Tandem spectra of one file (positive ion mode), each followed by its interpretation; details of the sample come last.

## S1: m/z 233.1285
low:
150.0915 [C9H12NO+ (loss of C4H5NO)], 163.0867 [C9H11N2O+ (loss of C4H6O)], 164.1070 [C10H14NO+ (loss of C3H3NO)], 190.1104 [C11H14N2O+•], 192.1216, 215.1180 [C13H15N2O+ (loss of H2O)]
mid:
174.0917 [C11H12NO+ (loss of C2H5NO)], 192.1024 [C11H14NO2+ (loss of C2H3N)]
high:
191.1184 [C11H15N2O+ (loss of C2H2O)]
top:
233.1286 [precursor]
-> Likely formula C13H16N2O2 ([M+H]+, ion C13H17N2O2+). (p = 0.98). RT 263 s.

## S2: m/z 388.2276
low:
58.0656 [C3H8N+], 70.0654 [C4H8N+], 129.0701 [C10H9+], 133.0862, 371.1281
mid:
73.0844, 89.0598
high:
388.2272 [precursor]
top:
72.0811 [C4H10N+]
-> C26H29NO2, seen as [M+H]+. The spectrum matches 4-Hydroxytamoxifen, c1cc(C(=C(CC)c2ccccc2)c2ccc(OCCN(C)C)cc2)ccc1O (MSI level 2). Could also be Droloxifene (CCC(=C(c1ccc(OCCN(C)C)cc1)c1cccc(O)c1)c1ccccc1). (Phenylpropanoids and polyketides > Stilbenes). RT 253 s.

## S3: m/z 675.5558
mid:
215.1795 [C16H23+]
high:
81.0700 [C6H9+], 95.0856 [C7H11+], 135.1171 [C10H15+], 149.1326 [C11H17+], 265.2524 [C18H33O+], 283.2629 [C18H35O2+], 339.2683 [C24H35O+], 358.2821
top:
357.2787 [C24H37O2+]
-> The ion is C42H75O6+. Class: Steroids and steroid derivatives. (p = 0.90). RT 488 s.

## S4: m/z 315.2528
high:
67.0546 [C5H7+], 71.0859 [C5H11+], 85.1014 [C6H13+], 99.0805 [C6H11O+], 133.1015 [C10H13+], 149.0598
top:
81.0701 [C6H9+], 95.0856 [C7H11+], 109.1014 [C8H13+], 279.2320 [C18H31O2+ (loss of 2 H2O)]
-> Likely formula C18H34O4 ([M+H]+, ion C18H35O4+). (p = 0.78). RT 288 s.
Structure candidates for C18H34O4 [M+H]+, most likely first: 0.10 18-hydroxy-(9,10)-epoxy-octadecanoate, O=C(O)CCCCCCCC1OC1CCCCCCCCO; 0.90 something else

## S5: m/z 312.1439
mid:
107.0492 [C7H7O+], 188.0710, 248.1280 [C14H18NO3+ (loss of CH2O2 + H2O)], 276.1230 [C15H18NO4+ (loss of 2 H2O)]
high:
138.0917 [C8H12NO+], 166.0864 [C9H12NO2+], 234.1125 [C13H16NO3+ (loss of C2H6O3)], 294.1335 [C15H20NO5+ (loss of H2O)], 312.1442 [precursor]
top:
124.0760 [C7H10NO+]
-> Likely formula C15H21NO6 ([M+H]+, ion C15H22NO6+). (p = 0.72). RT 179 s.
Structure candidates for C15H21NO6 [M+H]+, most likely first: 0.10 Domoic acid, CC(=CC=CC(C)C(=O)O)C1CNC(C(=O)O)C1CC(=O)O; 0.90 something else

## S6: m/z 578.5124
mid:
87.0442 [C4H7O2+], 95.0856 [C7H11+], 102.0677, 143.1072 [C8H15O2+], 146.0941, 504.0990
high:
73.0288 [C3H5O2+], 89.0598, 133.0862
top:
578.5122 [precursor]
-> [M+Na]+ of Cer 34:0;O3, C34H69NO4. This ion alone may not settle the call. (p = 0.90). RT 447 s.

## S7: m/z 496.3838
high:
74.0967, 85.1012 [C6H13+], 87.0441 [C4H7O2+], 103.0754 [C5H11O2+], 177.1124 [C8H17O4+]
top:
57.0704 [C4H9+], 71.0858 [C5H11+], 89.0597 [C4H9O2+], 103.0390 [C4H7O3+], 133.0862 [C6H13O3+]
-> The ion is C25H54NO8+. Class: Carboxylic acids and derivatives. (p = 0.99). RT 370 s.

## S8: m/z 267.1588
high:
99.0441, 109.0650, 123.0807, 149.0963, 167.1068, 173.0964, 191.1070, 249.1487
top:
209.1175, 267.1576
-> No annotation. RT 144 s.

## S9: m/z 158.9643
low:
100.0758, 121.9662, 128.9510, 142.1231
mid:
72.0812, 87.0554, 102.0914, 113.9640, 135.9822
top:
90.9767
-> No confident match or formula. RT 381 s.

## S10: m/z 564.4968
mid:
58.0419, 199.1262
high:
73.0287 [C3H5O2+], 80.0547, 87.0443 [C4H7O2+], 102.0679, 133.0862, 177.1126
top:
89.0598, 564.4966 [precursor]
-> [M+Na]+ of Cer 33:0;O3, C33H67NO4. This ion alone may not settle the call. (p = 0.90). RT 428 s.

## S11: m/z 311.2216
top:
67.0545 [C5H7+], 81.0700 [C6H9+], 95.0855 [C7H11+], 107.0856 [C8H11+], 109.1013 [C8H13+], 155.1067 [C9H15O2+], 173.1174, 275.2006 [C18H27O2+ (loss of 2 H2O)], 277.2163, 293.2109 [C18H29O3+ (loss of H2O)]
-> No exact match. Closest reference: FA 18:2;O ([M+H-H2O]+ 279.2319), shifted by +31.9898 (+O2). That gives C18H31O4+. The formula is firmer than the structure. RT 250 s.

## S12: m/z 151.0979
high:
88.0043, 89.0598, 109.0762 [C6H9N2+ (loss of CH2N2)], 112.0870 [C5H10N3+ (loss of C2HN)], 122.0715 [C6H8N3+ (loss of CH3N)], 124.0872 [C6H10N3+ (loss of HCN)], 134.0715 [C7H8N3+ (loss of NH3)]
top:
110.0714 [C5H8N3+ (loss of C2H3N)], 111.0792, 151.0980 [precursor]
-> The ion is C7H11N4+. (p = 0.99). RT 414 s.

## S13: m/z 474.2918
mid:
59.0496 [C3H7O+], 80.0546
high:
70.0655, 73.0287 [C3H5O2+], 87.0441 [C4H7O2+], 177.1123 [C8H17O4+], 229.1547
top:
89.0597 [C4H9O2+], 103.0390 [C4H7O3+], 133.0862 [C6H13O3+]
-> The ion is C20H44NO11+. (p = 0.91). RT 187 s.

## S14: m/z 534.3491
mid:
70.0654, 72.0810, 87.0441 [C4H7O2+], 177.1124 [C8H17O4+]
high:
86.0965, 133.0862 [C6H13O3+], 147.1019 [C7H15O3+]
top:
59.0496 [C3H7O+], 89.0598 [C4H9O2+], 103.0754 [C5H11O2+]
-> The ion is C23H52NO12+. Class: Organooxygen compounds. (p = 0.99). RT 172 s.

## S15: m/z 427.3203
mid:
81.0700 [C6H9+], 91.8893, 120.0810, 166.0864, 382.3176
high:
95.0856 [C7H11+], 339.2680 [C24H35O+ (loss of C4H8O2)], 340.2756 [C24H36O+•], 381.3147 [C27H41O+ (loss of CH2O2)]
top:
427.3210 [precursor]
-> Precursor ion composition C28H43O3+; no structure assigned. RT 400 s.

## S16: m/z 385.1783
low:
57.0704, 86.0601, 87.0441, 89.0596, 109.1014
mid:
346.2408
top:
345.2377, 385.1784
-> No confident match or formula. RT 358 s.

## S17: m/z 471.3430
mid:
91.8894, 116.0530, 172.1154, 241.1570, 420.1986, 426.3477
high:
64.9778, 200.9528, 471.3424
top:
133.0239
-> No confident match or formula. RT 439 s.

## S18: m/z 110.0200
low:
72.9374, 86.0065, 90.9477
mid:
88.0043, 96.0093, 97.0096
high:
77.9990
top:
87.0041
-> Unknown. RT 307 s.

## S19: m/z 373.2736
high:
72.0811, 95.0855 [C7H11+], 149.0598 [C9H9O2+], 149.1325 [C11H17+], 310.2611, 337.2527 [C24H33O+ (loss of 2 H2O)], 355.2635 [C24H35O2+ (loss of H2O)]
top:
145.1014 [C11H13+], 147.0443 [C9H7O2+], 309.2577 [C23H33+ (loss of CH2O2 + H2O)]
-> The ion is C24H37O3+. Class: Steroids and steroid derivatives. (p = 1.00). RT 282 s.

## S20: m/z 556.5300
high:
60.0449 [C2H6NO+], 67.0546 [C5H7+], 69.0702 [C5H9+], 81.0701 [C6H9+], 95.0855 [C7H11+], 109.1014 [C8H13+], 539.5233
top:
252.2683 [C17H34N+], 270.2792 [C17H36NO+], 538.5215 [C34H68NO3+ (loss of H2O)]
-> Likely formula C34H69NO4 ([M+H]+, ion C34H70NO4+). (p = 0.95). RT 446 s.

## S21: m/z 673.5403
mid:
147.1171 [C11H15+], 149.1326 [C11H17+], 227.1429 [C16H19O+]
high:
145.1014 [C11H13+], 245.1534 [C16H21O2+], 310.2613, 337.2527 [C24H33O+], 356.2665
top:
309.2577 [C23H33+], 355.2632 [C24H35O2+]
-> Likely formula C42H72O6 ([M+H]+, ion C42H73O6+). Class: Steroids and steroid derivatives. (p = 0.94). RT 471 s.
Structure candidates for C42H72O6 [M+H]+, most likely first: 0.09 CCCCCCC(O)CCCCCCCCCCC(=O)OC1CCC2(C)C(CCC3C2CC(=O)C2(C)C(C(C)CCC(=O)O)CCC32)C1 (in silico); 0.07 CCCCCCCCC=CCCCCCCCC(=O)OC1CCC2(C)C(C1)CC(O)C1C2CC(O)C2(C)C(C(C)CCC(=O)O)CCC12; 0.84 something else

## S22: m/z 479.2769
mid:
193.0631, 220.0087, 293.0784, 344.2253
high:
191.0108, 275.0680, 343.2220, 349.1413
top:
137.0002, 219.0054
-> No confident match or formula. RT 367 s.

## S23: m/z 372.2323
low:
70.0654 [C4H8N+], 129.0701 [C10H9+]
mid:
73.0844
high:
372.2322 [precursor]
top:
72.0811 [C4H10N+]
-> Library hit: tamoxifen; C26H29NO; [M+H]+; CCC(=C(c1ccccc1)c1ccc(OCCN(C)C)cc1)c1ccccc1. Compound class: Phenylpropanoids and polyketides > Stilbenes. RT 287 s.

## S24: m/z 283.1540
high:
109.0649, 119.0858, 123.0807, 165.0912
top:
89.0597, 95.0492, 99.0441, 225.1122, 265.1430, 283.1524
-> Unknown. RT 163 s.

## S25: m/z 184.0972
mid:
122.0965 [C8H12N+ (loss of CH2O3)], 125.0792, 143.1069
high:
107.0856 [C8H11+ (loss of CH3NO3)], 110.0601 [C6H8NO+ (loss of C3H6O2)], 125.0963 [C8H13O+ (loss of CHNO2)], 138.0917 [C8H12NO+ (loss of CH2O2)], 166.0863 [C9H12NO2+ (loss of H2O)]
top:
124.0759 [C7H10NO+ (loss of C2H4O2)], 184.0971 [precursor]
-> Likely formula C9H13NO3 ([M+H]+, ion C9H14NO3+). (p = 0.87). RT 147 s.
Structure candidates for C9H13NO3 [M+H]+, most likely first: 0.07 CC1(C)OC(=O)C2C(=O)NCCC21; 0.04 O=C(O)CC12CCCN1C(=O)CC2 (in silico); 0.89 something else

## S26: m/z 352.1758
mid:
120.0810 [C8H10N+], 121.0843, 193.0695, 306.1703 [C17H24NO4+ (loss of CH2O2)], 352.1788 [precursor]
high:
107.0492 [C7H7O+], 146.0603 [C9H8NO+], 165.0549 [C9H9O3+], 238.0711 [C11H12NO5+]
top:
192.0659 [C10H10NO3+]
-> Likely formula C18H25NO6 ([M+H]+, ion C18H26NO6+). Class: Carboxylic acids and derivatives. (p = 0.93). RT 164 s.

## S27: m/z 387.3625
high:
71.0859 [C5H11+], 83.0857 [C6H11+], 121.1014 [C9H13+]
top:
81.0701 [C6H9+], 95.0856 [C7H11+], 109.1014 [C8H13+], 135.1171 [C10H15+], 147.1172 [C11H15+], 161.1325 [C12H17+], 369.3518 [C27H45+ (loss of H2O)]
-> The ion is C27H47O+. Class: Steroids and steroid derivatives. (p = 1.00). RT 458 s.

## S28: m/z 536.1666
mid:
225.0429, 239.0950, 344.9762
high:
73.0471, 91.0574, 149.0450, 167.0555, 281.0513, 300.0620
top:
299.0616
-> Unknown. RT 441 s.

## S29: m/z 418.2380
low:
58.0656, 70.0654
mid:
73.0844
high:
418.2380 [precursor]
top:
72.0811 [C4H10N+]
-> Likely formula C27H31NO3 ([M+H]+, ion C27H32NO3+). Class: Stilbenes. (p = 0.99). RT 264 s.
Structure candidates for C27H31NO3 [M+H]+, most likely first: 0.07 CCC(=C(c1ccc(OCCN(C)C)cc1)c1ccc(O)c(OC)c1)c1ccccc1; 0.05 CN(C)CCOc1ccc(C(=C(CCCO)c2ccccc2)c2ccc(O)cc2)cc1; 0.88 something else

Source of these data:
Organism or sample type: Homo sapiens
Instrument: Q Exactive
Study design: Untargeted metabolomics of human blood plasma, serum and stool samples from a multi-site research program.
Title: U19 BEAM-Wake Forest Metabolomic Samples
